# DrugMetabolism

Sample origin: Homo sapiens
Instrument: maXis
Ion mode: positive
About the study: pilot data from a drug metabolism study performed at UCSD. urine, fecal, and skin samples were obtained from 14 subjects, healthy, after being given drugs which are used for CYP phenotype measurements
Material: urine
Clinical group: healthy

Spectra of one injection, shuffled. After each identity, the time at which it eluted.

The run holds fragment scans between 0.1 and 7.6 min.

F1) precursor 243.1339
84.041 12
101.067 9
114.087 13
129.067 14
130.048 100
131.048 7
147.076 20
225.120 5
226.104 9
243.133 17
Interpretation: Likely formula C11H18N2O4 ([M+H]+, ion C11H19N2O4+). Likely class: Carboxylic acids and derivatives. (p = 0.96). Retention 2.3 min.
Fragment ions: m/z 243.133 C11H19N2O4+ precursor; m/z 147.076 C5H11N2O3+ loss of C6H8O; m/z 131.048 C9H7O+; m/z 130.048 C5H8NO3+; m/z 129.067 C5H9N2O2+

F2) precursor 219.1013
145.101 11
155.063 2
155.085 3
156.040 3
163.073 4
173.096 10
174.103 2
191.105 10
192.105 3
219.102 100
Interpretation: Ion formula C13H15O3+; adduct and structure open. (p = 1.00). Retention 3.1 min.
Candidates for C13H16O4 [M+H-H2O]+, with the chance of each: Ibuprofen carboxy acid, CC(Cc1ccc(C(C)C(=O)O)cc1)C(=O)O, p=0.30; none of these, p=0.70
Fragment ions: m/z 219.102 C13H15O3+ precursor; m/z 191.105 C12H15O2+ loss of CO; m/z 173.096 C12H13O+ loss of CH2O2; m/z 163.073 C10H11O2+ loss of C3H4O; m/z 155.085 C12H11+ loss of CH2O2 + H2O; m/z 145.101 C11H13+ loss of C2H2O3

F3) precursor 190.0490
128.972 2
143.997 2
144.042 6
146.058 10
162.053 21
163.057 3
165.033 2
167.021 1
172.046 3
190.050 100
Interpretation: Likely formula C10H7NO3 ([M+H]+, ion C10H8NO3+). Likely class: Quinolines and derivatives. (p = 0.96). Retention 2.0 min.
Fragment ions: m/z 190.050 C10H8NO3+ precursor; m/z 162.053 C9H8NO2+ loss of CO; m/z 144.042 C9H6NO+ loss of CH2O2

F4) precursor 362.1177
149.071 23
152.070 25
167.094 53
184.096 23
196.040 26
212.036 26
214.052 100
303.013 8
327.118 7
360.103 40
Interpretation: [M+H]+ of C17H19N3O4S. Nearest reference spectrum 5-hydroxyomeprazole, COc1ccc2[nH]c(S(=O)Cc3ncc(CO)c(OC)c3C)nc2c1; the fit is partial, so an isomer is as likely. Class: Organoheterocyclic compounds > Benzimidazoles. Retention 2.6 min.
Fragment ions: m/z 214.052 C9H12NO3S+; m/z 184.096 C9H14NO3+; m/z 152.070 C8H10NO2+; m/z 149.071 C8H9N2O+

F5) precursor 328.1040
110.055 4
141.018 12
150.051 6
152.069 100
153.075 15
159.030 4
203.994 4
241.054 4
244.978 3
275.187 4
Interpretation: [M+H]+ of C14H17NO8: Acetaminophen glucuronide, CC(=O)Nc1ccc(OC2OC(C(=O)O)C(O)C(O)C2O)cc1, or an isomer much like it. Likely class: Organooxygen compounds. (p = 0.91). Retention 0.6 min.
Candidates for C14H17NO8 [M+H]+, with the chance of each: Acetaminophen glucuronide, CC(=O)Nc1ccc(OC2OC(C(=O)O)C(O)C(O)C2O)cc1, p=0.44; none of these, p=0.56
Fragment ions: m/z 152.069 C8H10NO2+; m/z 141.018 C6H5O4+

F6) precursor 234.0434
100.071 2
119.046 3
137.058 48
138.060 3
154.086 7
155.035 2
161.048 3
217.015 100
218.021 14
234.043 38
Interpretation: Ion formula C8H12NO5S+; adduct and structure open. Likely class: Organic sulfuric acids and derivatives. (p = 1.00). Retention 0.4 min.
Fragment ions: m/z 234.043 C8H12NO5S+ precursor; m/z 217.015 C8H9O5S+ loss of NH3; m/z 154.086 C8H12NO2+ loss of SO3; m/z 137.058 C8H9O2+ loss of H3NO3S

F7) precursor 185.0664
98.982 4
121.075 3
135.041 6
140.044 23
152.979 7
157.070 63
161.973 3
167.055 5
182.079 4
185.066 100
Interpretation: Ion formula C6H9N4O3+; adduct and structure open. May be an in-source fragment. (p = 0.93). Retention 0.4 min.
Fragment ions: m/z 185.066 C6H9N4O3+ precursor; m/z 167.055 C6H7N4O2+ loss of H2O; m/z 157.070 C5H9N4O2+ loss of CO; m/z 140.044 C5H6N3O2+ loss of CH3NO
